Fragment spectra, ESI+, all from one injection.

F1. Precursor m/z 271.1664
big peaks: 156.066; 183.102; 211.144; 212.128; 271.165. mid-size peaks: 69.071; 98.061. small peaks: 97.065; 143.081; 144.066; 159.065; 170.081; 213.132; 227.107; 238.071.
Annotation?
Ion formula C13H23N2O4+; adduct and structure open. This ion alone may not settle the call. tR 279 s.
Fragment ions: 69.071 = C5H9+; 97.065 = C6H9O+ (C7H14N2O3 lost); 98.061 = C5H8NO+ (C8H15NO3 lost); 144.066 = C6H10NO3+ (C7H13NO lost); 156.066 = C7H10NO3+ (C6H13NO lost); 183.102 = C10H15O3+ (C3H8N2O lost); 211.144 = C11H19N2O2+ (C2H4O2 lost); 212.128 = C11H18NO3+ (C2H5NO lost); 271.165 = C13H23N2O4+ precursor

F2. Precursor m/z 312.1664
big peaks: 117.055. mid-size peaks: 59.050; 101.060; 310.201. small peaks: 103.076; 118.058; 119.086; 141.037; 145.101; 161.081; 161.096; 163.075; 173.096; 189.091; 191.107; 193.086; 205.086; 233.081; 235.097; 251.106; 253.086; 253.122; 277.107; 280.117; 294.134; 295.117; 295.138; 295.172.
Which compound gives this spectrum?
Ion C12H26NO8+, likely [M+NH4]+ of C12H22O8; structure open. tR 279 s.
Fragment ions: 59.050 = C3H7O+; 101.060 = C5H9O2+; 117.055 = C5H9O3+ (C7H17NO5 lost); 161.081 = C7H13O4+ (C5H13NO4 lost)

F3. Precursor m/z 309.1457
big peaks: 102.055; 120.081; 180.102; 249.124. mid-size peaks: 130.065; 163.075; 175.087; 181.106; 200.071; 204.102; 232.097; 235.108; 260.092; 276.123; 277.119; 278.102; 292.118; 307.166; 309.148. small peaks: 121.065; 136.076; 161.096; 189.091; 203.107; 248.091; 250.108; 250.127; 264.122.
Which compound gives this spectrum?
Ion C15H21N2O5+, likely [M+H]+ of C15H20N2O5; structure open. tR 280 s.
Fragment ions: 102.055 = C4H8NO2+; 120.081 = C8H10N+ (C7H11NO5 lost); 121.065 = C8H9O+ (C7H12N2O4 lost); 130.065 = C9H8N+ (C6H13NO5 lost); 136.076 = C8H10NO+ (C7H11NO4 lost); 161.096 = C11H13O+ (C4H8N2O4 lost); 163.075 = C10H11O2+ (C5H10N2O3 lost); 175.087 = C10H11N2O+ (C5H10O4 lost); 180.102 = C10H14NO2+ (C5H7NO3 lost); 189.091 = C12H13O2+ (C3H8N2O3 lost); 200.071 = C12H10NO2+ (C3H11NO3 lost); 203.107 = C13H15O2+ (C2H6N2O3 lost); 204.102 = C12H14NO2+ (C3H7NO3 lost); 232.097 = C13H14NO3+ (C2H7NO2 lost); 235.108 = C12H15N2O3+ (C3H6O2 lost); 248.091 = C13H14NO4+ (C2H7NO lost); 249.124 = C13H17N2O3+ (C2H4O2 lost); 250.108 = C13H16NO4+ (C2H5NO lost); 260.092 = C14H14NO4+ (CH7NO lost); 264.122 = C14H18NO4+ (CH3NO lost); 277.119 = C14H17N2O4+ (CH4O lost); 278.102 = C14H16NO5+ (CH5N lost); 292.118 = C15H18NO5+ (NH3 lost); 309.148 = C15H21N2O5+ precursor
Candidates for C15H20N2O5 [M+H]+, with the chance of each: COC(=O)CC(N)C(=O)NC(Cc1ccccc1)C(=O)OC 0.49; none of these 0.51

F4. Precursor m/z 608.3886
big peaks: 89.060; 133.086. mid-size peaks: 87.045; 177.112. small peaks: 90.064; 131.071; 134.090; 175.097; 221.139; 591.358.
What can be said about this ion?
C26H54O14, seen as [M+NH4]+. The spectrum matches HO-PEG13-OH, OCCOCCOCCOCCOCCOCCOCCOCCOCCOCCOCCOCCOCCO (MSI level 2). Regioisomers cannot be ruled out by MS2. tR 282 s.
Fragment ions: 87.045 = C4H7O2+; 89.060 = C4H9O2+; 133.086 = C6H13O3+; 177.112 = C8H17O4+; 221.139 = C10H21O5+

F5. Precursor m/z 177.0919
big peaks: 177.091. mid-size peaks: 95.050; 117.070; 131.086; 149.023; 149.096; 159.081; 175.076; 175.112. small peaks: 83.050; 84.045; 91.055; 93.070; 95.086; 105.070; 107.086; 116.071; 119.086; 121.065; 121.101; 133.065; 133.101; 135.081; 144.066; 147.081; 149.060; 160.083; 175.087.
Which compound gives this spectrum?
Ion formula C11H13O2+; adduct and structure open. tR 282 s.
Fragment ions: 83.050 = C5H7O+ (C6H6O lost); 91.055 = C7H7+ (C4H6O2 lost); 93.070 = C7H9+ (C4H4O2 lost); 95.050 = C6H7O+ (C5H6O lost); 95.086 = C7H11+ (C4H2O2 lost); 105.070 = C8H9+ (C3H4O2 lost); 107.086 = C8H11+ (C3H2O2 lost); 117.070 = C9H9+ (C2H4O2 lost); 119.086 = C9H11+ (C2H2O2 lost); 121.065 = C8H9O+ (C3H4O lost); 121.101 = C9H13+ (C2O2 lost); 131.086 = C10H11+ (CH2O2 lost); 133.065 = C9H9O+ (C2H4O lost); 133.101 = C10H13+ (CO2 lost); 135.081 = C9H11O+ (C2H2O lost); 147.081 = C10H11O+ (CH2O lost); 149.060 = C9H9O2+ (C2H4 lost); 149.096 = C10H13O+ (CO lost); 159.081 = C11H11O+ (H2O lost); 177.091 = C11H13O2+ precursor

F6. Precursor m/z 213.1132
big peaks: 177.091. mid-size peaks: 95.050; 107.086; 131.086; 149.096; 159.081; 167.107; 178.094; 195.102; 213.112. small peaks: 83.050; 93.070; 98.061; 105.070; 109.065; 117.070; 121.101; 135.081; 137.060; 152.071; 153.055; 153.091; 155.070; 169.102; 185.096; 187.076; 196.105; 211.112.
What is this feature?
Ion formula C11H17O4+; adduct and structure open. tR 283 s.
Fragment ions: 95.050 = C6H7O+ (C5H10O3 lost); 107.086 = C8H11+ (C3H6O4 lost); 117.070 = C9H9+ (C2H8O4 lost); 131.086 = C10H11+ (CH6O4 lost); 135.081 = C9H11O+ (C2H6O3 lost); 149.096 = C10H13O+ (CH2O2 + H2O lost); 153.055 = C8H9O3+ (C3H8O lost); 153.091 = C9H13O2+ (C2H4O2 lost); 159.081 = C11H11O+ (3 H2O lost); 167.107 = C10H15O2+ (CH2O2 lost); 177.091 = C11H13O2+ (2 H2O lost); 195.102 = C11H15O3+ (H2O lost); 213.112 = C11H17O4+ precursor

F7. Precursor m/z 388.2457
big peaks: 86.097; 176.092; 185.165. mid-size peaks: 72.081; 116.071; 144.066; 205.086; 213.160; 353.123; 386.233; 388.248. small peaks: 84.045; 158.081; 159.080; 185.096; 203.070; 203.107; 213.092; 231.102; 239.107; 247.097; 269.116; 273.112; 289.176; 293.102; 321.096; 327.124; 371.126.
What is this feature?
Ion C18H34N3O6+, likely [M+H]+ of C18H33N3O6; structure open. tR 284 s.
Fragment ions: 72.081 = C4H10N+; 84.045 = C4H6NO+; 86.097 = C5H12N+; 116.071 = C5H10NO2+; 144.066 = C6H10NO3+; 158.081 = C7H12NO3+; 159.080 = C11H11O+; 176.092 = C7H14NO4+; 185.096 = C13H13O+; 185.165 = C10H21N2O+; 203.070 = C12H11O3+ (C6H23N3O3 lost); 203.107 = C13H15O2+ (C5H19N3O4 lost); 205.086 = C12H13O3+ (C6H21N3O3 lost); 213.092 = C14H13O2+ (C4H21N3O4 lost); 213.160 = C11H21N2O2+ (C7H13NO4 lost); 289.176 = C13H25N2O5+ (C5H9NO lost); 388.248 = C18H34N3O6+ precursor

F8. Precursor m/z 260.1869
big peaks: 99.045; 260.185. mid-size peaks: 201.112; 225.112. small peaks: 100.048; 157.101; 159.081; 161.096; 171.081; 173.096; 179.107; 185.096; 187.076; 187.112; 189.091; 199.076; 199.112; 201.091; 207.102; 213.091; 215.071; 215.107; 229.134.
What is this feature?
Ion formula C13H26NO4+; adduct and structure open. tR 285 s.
Fragment ions: 99.045 = C5H7O2+ (C8H19NO2 lost); 179.107 = C11H15O2+ (C2H11NO2 lost); 201.112 = C10H17O4+ (C3H9N lost); 260.185 = C13H26NO4+ precursor

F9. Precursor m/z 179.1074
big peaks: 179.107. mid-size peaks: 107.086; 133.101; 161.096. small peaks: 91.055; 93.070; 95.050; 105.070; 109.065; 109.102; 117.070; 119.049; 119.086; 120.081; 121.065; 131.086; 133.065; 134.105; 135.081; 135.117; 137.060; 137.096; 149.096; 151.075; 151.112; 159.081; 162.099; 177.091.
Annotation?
Ion formula C11H15O2+; adduct and structure open. tR 285 s.
Fragment ions: 91.055 = C7H7+ (C4H8O2 lost); 93.070 = C7H9+ (C4H6O2 lost); 95.050 = C6H7O+ (C5H8O lost); 105.070 = C8H9+ (C3H6O2 lost); 107.086 = C8H11+ (C3H4O2 lost); 109.065 = C7H9O+ (C4H6O lost); 109.102 = C8H13+ (C3H2O2 lost); 117.070 = C9H9+ (C2H6O2 lost); 119.049 = C8H7O+ (C3H8O lost); 119.086 = C9H11+ (C2H4O2 lost); 121.065 = C8H9O+ (C3H6O lost); 131.086 = C10H11+ (CH4O2 lost); 133.065 = C9H9O+ (C2H6O lost); 133.101 = C10H13+ (CH2O2 lost); 135.081 = C9H11O+ (C2H4O lost); 135.117 = C10H15+ (CO2 lost); 137.060 = C8H9O2+ (C3H6 lost); 137.096 = C9H13O+ (C2H2O lost); 149.096 = C10H13O+ (CH2O lost); 151.075 = C9H11O2+ (C2H4 lost); 151.112 = C10H15O+ (CO lost); 161.096 = C11H13O+ (H2O lost); 179.107 = C11H15O2+ precursor

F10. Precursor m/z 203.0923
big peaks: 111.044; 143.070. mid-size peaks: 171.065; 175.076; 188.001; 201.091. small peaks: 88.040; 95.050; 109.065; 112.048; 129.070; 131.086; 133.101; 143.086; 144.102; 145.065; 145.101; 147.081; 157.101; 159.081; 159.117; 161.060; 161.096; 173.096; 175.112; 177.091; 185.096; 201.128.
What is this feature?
Ion formula C9H15O5+; adduct and structure open. This ion alone may not settle the call. tR 285 s.
Fragment ions: 95.050 = C6H7O+ (C3H8O4 lost); 109.065 = C7H9O+ (C2H6O4 lost); 111.044 = C6H7O2+ (C3H8O3 lost); 143.070 = C7H11O3+ (C2H4O2 lost); 171.065 = C8H11O4+ (CH4O lost)

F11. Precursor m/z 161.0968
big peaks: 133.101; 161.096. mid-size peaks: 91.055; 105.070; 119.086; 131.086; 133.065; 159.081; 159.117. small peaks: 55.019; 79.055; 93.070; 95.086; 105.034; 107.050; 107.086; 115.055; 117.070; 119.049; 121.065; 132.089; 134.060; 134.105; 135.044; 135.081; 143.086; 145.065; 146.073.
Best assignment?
Ion formula C11H13O+; adduct and structure open. May be an in-source fragment. tR 286 s.
Fragment ions: 55.019 = C3H3O+ (C8H10 lost); 79.055 = C6H7+ (C5H6O lost); 91.055 = C7H7+ (C4H6O lost); 93.070 = C7H9+ (C4H4O lost); 95.086 = C7H11+ (C4H2O lost); 105.034 = C7H5O+ (C4H8 lost); 105.070 = C8H9+ (C3H4O lost); 107.050 = C7H7O+ (C4H6 lost); 107.086 = C8H11+ (C3H2O lost); 115.055 = C9H7+ (C2H6O lost); 117.070 = C9H9+ (C2H4O lost); 119.049 = C8H7O+ (C3H6 lost); 119.086 = C9H11+ (C2H2O lost); 121.065 = C8H9O+ (C3H4 lost); 131.086 = C10H11+ (CH2O lost); 133.065 = C9H9O+ (C2H4 lost); 133.101 = C10H13+ (CO lost); 135.081 = C9H11O+ (C2H2 lost); 143.086 = C11H11+ (H2O lost); 145.065 = C10H9O+ (CH4 lost); 161.096 = C11H13O+ precursor

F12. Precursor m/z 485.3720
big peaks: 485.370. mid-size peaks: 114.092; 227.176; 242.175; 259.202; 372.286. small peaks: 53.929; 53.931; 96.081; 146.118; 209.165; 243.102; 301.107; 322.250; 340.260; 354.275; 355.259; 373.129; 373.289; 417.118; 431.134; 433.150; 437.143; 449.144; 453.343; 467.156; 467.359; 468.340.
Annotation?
Ion C25H49N4O5+, likely [M+H]+ of C25H48N4O5; structure open. tR 286 s.
Fragment ions: 96.081 = C6H10N+; 114.092 = C6H12NO+; 146.118 = C7H16NO2+; 209.165 = C12H21N2O+; 227.176 = C12H23N2O2+; 242.175 = C13H24NO3+; 243.102 = C15H15O3+; 259.202 = C13H27N2O3+; 322.250 = C18H32N3O2+ (C7H17NO3 lost); 340.260 = C18H34N3O3+ (C7H15NO2 lost); 354.275 = C19H36N3O3+ (C6H13NO2 lost); 355.259 = C19H35N2O4+ (C6H14N2O lost); 372.286 = C19H38N3O4+ (C6H11NO lost); 453.343 = C24H45N4O4+ (CH4O lost); 467.359 = C25H47N4O4+ (H2O lost); 485.370 = C25H49N4O5+ precursor
Candidates for C25H48N4O5 [M+H]+, with the chance of each: COC(=O)CCCCCNC(=O)CCCCCNC(=O)CCCCCNC(=O)CCCCCN (in silico) 0.21; none of these 0.79

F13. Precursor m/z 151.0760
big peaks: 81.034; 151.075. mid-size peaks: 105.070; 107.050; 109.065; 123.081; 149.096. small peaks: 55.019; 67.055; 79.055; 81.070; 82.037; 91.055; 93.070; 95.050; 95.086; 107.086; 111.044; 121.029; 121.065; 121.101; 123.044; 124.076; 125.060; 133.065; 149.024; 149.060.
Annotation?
Ion formula C9H11O2+; adduct and structure open. tR 287 s.
Fragment ions: 55.019 = C3H3O+ (C6H8O lost); 79.055 = C6H7+ (C3H4O2 lost); 81.034 = C5H5O+ (C4H6O lost); 81.070 = C6H9+ (C3H2O2 lost); 91.055 = C7H7+ (C2H4O2 lost); 93.070 = C7H9+ (C2H2O2 lost); 95.050 = C6H7O+ (C3H4O lost); 95.086 = C7H11+ (C2O2 lost); 105.070 = C8H9+ (CH2O2 lost); 107.050 = C7H7O+ (C2H4O lost); 107.086 = C8H11+ (CO2 lost); 109.065 = C7H9O+ (C2H2O lost); 123.081 = C8H11O+ (CO lost); 133.065 = C9H9O+ (H2O lost); 151.075 = C9H11O2+ precursor

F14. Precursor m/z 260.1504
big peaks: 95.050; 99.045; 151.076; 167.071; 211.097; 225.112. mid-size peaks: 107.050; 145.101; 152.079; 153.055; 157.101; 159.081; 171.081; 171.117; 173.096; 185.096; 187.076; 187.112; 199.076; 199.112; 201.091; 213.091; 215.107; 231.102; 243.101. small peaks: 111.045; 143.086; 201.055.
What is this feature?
Ion C12H22NO5+, likely [M+NH4]+ of C12H18O5; structure open. tR 287 s.
Fragment ions: 95.050 = C6H7O+ (C6H15NO4 lost); 99.045 = C5H7O2+ (C7H15NO3 lost); 107.050 = C7H7O+ (C5H15NO4 lost); 111.045 = C6H7O2+ (C6H15NO3 lost); 143.086 = C11H11+ (CH11NO5 lost); 145.101 = C11H13+ (CH9NO5 lost); 151.076 = C9H11O2+ (C3H11NO3 lost); 159.081 = C11H11O+ (CH11NO4 lost); 167.071 = C9H11O3+ (C3H11NO2 lost); 171.081 = C12H11O+ (H11NO4 lost); 211.097 = C11H15O4+ (CH7NO lost); 225.112 = C12H17O4+ (H2O + NH3 lost)

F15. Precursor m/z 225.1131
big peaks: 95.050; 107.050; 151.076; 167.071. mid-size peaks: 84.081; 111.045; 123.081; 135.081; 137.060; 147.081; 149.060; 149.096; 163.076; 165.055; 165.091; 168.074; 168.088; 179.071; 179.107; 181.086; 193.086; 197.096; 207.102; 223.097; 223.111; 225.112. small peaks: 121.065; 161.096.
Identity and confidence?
Formula only (level 4): ion C12H17O4+; adduct uncertain. Co-elutes with F14, which gives this ion as a fragment: possibly formed in the source. tR 287 s.
Fragment ions: 95.050 = C6H7O+ (C6H10O3 lost); 107.050 = C7H7O+ (C5H10O3 lost); 111.045 = C6H7O2+ (C6H10O2 lost); 121.065 = C8H9O+ (C4H8O3 lost); 123.081 = C8H11O+ (C4H6O3 lost); 135.081 = C9H11O+ (C3H6O3 lost); 137.060 = C8H9O2+ (C4H8O2 lost); 147.081 = C10H11O+ (C2H6O3 lost); 149.060 = C9H9O2+ (C3H8O2 lost); 149.096 = C10H13O+ (C2H4O3 lost); 151.076 = C9H11O2+ (C3H6O2 lost); 161.096 = C11H13O+ (CH2O2 + H2O lost); 163.076 = C10H11O2+ (C2H6O2 lost); 165.055 = C9H9O3+ (C3H8O lost); 165.091 = C10H13O2+ (C2H4O2 lost); 167.071 = C9H11O3+ (C3H6O lost); 179.071 = C10H11O3+ (C2H6O lost); 179.107 = C11H15O2+ (CH2O2 lost); 181.086 = C10H13O3+ (C2H4O lost); 193.086 = C11H13O3+ (CH4O lost); 207.102 = C12H15O3+ (H2O lost); 225.112 = C12H17O4+ precursor

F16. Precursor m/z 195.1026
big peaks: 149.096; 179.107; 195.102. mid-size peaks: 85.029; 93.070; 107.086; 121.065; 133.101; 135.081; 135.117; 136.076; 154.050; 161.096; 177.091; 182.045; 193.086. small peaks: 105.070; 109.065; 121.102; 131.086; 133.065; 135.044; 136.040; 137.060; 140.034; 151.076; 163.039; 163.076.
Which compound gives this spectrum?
Ion formula C11H15O3+; adduct and structure open. tR 288 s.
Fragment ions: 85.029 = C4H5O2+ (C7H10O lost); 93.070 = C7H9+ (C4H6O3 lost); 105.070 = C8H9+ (C3H6O3 lost); 107.086 = C8H11+ (C3H4O3 lost); 109.065 = C7H9O+ (C4H6O2 lost); 121.065 = C8H9O+ (C3H6O2 lost); 121.102 = C9H13+ (C2H2O3 lost); 131.086 = C10H11+ (CH2O2 + H2O lost); 133.065 = C9H9O+ (C2H6O2 lost); 133.101 = C10H13+ (CH2O3 lost); 135.044 = C8H7O2+ (C3H8O lost); 135.081 = C9H11O+ (C2H4O2 lost); 137.060 = C8H9O2+ (C3H6O lost); 149.096 = C10H13O+ (CH2O2 lost); 151.076 = C9H11O2+ (C2H4O lost); 163.076 = C10H11O2+ (CH4O lost); 177.091 = C11H13O2+ (H2O lost); 195.102 = C11H15O3+ precursor

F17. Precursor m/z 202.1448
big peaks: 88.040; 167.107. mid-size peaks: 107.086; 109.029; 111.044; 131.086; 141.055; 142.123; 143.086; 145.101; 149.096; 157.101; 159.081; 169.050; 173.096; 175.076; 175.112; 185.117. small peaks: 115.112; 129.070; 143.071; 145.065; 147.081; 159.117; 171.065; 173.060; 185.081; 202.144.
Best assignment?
Ion C10H20NO3+, likely [M+H]+ of C10H19NO3; structure open. tR 289 s.
Fragment ions: 88.040 = C3H6NO2+ (C7H14O lost); 107.086 = C8H11+ (C2H9NO3 lost); 109.029 = C6H5O2+ (C4H15NO lost); 111.044 = C6H7O2+ (C4H13NO lost); 115.112 = C7H15O+ (C3H5NO2 lost); 131.086 = C10H11+ (H9NO3 lost); 142.123 = C8H16NO+ (C2H4O2 lost); 143.071 = C7H11O3+ (C3H9N lost); 149.096 = C10H13O+ (2 H2O + NH3 lost); 167.107 = C10H15O2+ (H2O + NH3 lost); 185.117 = C10H17O3+ (NH3 lost); 202.144 = C10H20NO3+ precursor
Candidates for C10H19NO3 [M+H]+, with the chance of each: 3-amino-5-oxodecanoic acid, CCCCCC(=O)CC(N)CC(=O)O 0.11; none of these 0.89

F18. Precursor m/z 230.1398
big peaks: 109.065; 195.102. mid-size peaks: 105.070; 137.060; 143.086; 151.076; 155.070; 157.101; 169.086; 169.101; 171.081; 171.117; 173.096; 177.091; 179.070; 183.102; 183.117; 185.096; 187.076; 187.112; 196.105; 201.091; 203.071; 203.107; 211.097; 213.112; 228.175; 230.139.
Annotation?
Ion C11H20NO4+, likely [M+NH4]+ of C11H16O4; structure open. tR 289 s.
Fragment ions: 105.070 = C8H9+ (C3H11NO4 lost); 109.065 = C7H9O+ (C4H11NO3 lost); 137.060 = C8H9O2+ (C3H11NO2 lost); 151.076 = C9H11O2+ (C2H9NO2 lost); 155.070 = C8H11O3+ (C3H9NO lost); 169.086 = C9H13O3+ (C2H7NO lost); 177.091 = C11H13O2+ (2 H2O + NH3 lost); 183.102 = C10H15O3+ (CH5NO lost); 195.102 = C11H15O3+ (H2O + NH3 lost); 213.112 = C11H17O4+ (NH3 lost); 230.139 = C11H20NO4+ precursor

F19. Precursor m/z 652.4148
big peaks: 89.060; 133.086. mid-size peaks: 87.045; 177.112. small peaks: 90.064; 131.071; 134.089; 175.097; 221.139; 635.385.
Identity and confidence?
C28H58O15, [M+NH4]+: HO-PEG14-OH or an isomer (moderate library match). OCCOCCOCCOCCOCCOCCOCCOCCOCCOCCOCCOCCOCCOCCO. tR 290 s.
Fragment ions: 87.045 = C4H7O2+; 89.060 = C4H9O2+; 131.071 = C6H11O3+; 133.086 = C6H13O3+; 175.097 = C8H15O4+; 177.112 = C8H17O4+; 221.139 = C10H21O5+; 635.385 = C28H59O15+ (NH3 lost)

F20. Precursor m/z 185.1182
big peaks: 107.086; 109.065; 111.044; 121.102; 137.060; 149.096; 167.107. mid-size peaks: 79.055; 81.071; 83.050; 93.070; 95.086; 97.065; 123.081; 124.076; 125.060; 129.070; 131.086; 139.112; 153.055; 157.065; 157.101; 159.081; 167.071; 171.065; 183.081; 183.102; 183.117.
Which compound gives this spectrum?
Ion formula C10H17O3+; adduct and structure open. tR 291 s.
Fragment ions: 79.055 = C6H7+ (C4H10O3 lost); 81.071 = C6H9+ (C4H8O3 lost); 83.050 = C5H7O+ (C5H10O2 lost); 93.070 = C7H9+ (C3H8O3 lost); 95.086 = C7H11+ (C3H6O3 lost); 97.065 = C6H9O+ (C4H8O2 lost); 107.086 = C8H11+ (C2H6O3 lost); 109.065 = C7H9O+ (C3H8O2 lost); 111.044 = C6H7O2+ (C4H10O lost); 121.102 = C9H13+ (CH2O2 + H2O lost); 123.081 = C8H11O+ (C2H6O2 lost); 125.060 = C7H9O2+ (C3H8O lost); 131.086 = C10H11+ (3 H2O lost); 137.060 = C8H9O2+ (C2H8O lost); 139.112 = C9H15O+ (CH2O2 lost); 149.096 = C10H13O+ (2 H2O lost); 167.107 = C10H15O2+ (H2O lost)

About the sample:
Listed for the study as a whole: Synechococcus, environmental samples
Acquired on: Q Exactive HF-X
Preparation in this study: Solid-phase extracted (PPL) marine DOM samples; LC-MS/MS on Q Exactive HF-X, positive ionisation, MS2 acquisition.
Study design: Interlaboratory comparison of LC-MS analysis of marine dissolved organic matter and algal extracts. Runs are replicate injections of DOM samples and blanks from one lab in positive mode.
Method: positive mode, MS2, Q Exactive HF-X
Dataset: DOM Interlab-LCMS 2021 - lab 18
Keywords: DOM, Interlab LCMS
